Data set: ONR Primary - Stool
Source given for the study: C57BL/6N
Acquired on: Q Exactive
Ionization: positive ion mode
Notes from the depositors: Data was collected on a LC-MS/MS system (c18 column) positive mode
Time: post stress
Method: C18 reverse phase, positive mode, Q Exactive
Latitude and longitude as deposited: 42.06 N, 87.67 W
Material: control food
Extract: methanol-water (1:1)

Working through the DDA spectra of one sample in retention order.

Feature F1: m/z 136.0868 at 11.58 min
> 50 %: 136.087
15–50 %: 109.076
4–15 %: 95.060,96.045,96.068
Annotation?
Composition C7H10N3+; not identified further.
Peaks: 95.060: C5H7N2+ (loss of C2H3N); 109.076: C6H9N2+ (loss of HCN); 136.087: precursor

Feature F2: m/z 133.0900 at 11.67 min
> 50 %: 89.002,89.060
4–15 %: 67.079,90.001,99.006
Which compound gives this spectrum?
No annotation.

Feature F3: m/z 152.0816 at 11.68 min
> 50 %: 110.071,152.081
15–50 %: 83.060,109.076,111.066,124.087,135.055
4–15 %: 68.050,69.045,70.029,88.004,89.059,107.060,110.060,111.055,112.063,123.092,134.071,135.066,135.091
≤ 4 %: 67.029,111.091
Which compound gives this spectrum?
Composition C7H10N3O+; not identified further.
Possible structures for C7H11N3O2 [M+H-H2O]+ (probability): 0.30 3-amino-4-(1H-imidazol-5-yl)butanoic acid, NC(CC(=O)O)Cc1cnc[nH]1; 0.04 1-Methyl-L-histidine, Cn1cnc(CC(N)C(=O)O)c1; 0.66 none of these
Peaks: 67.029: C3H3N2+ (loss of C4H7NO); 68.050: C4H6N+ (loss of C3H4N2O); 69.045: C3H5N2+ (loss of C4H5NO); 70.029: C3H4NO+ (loss of C4H6N2); 83.060: C4H7N2+ (loss of C3H3NO); 107.060: C6H7N2+ (loss of CH3NO); 109.076: C6H9N2+ (loss of HNCO); 110.060: C6H8NO+ (loss of CH2N2); 110.071: C5H8N3+ (loss of C2H2O); 111.055: C5H7N2O+ (loss of C2H3N); 124.087: C6H10N3+ (loss of CO); 134.071: C7H8N3+ (loss of H2O); 135.055: C7H7N2O+ (loss of NH3); 152.081: precursor
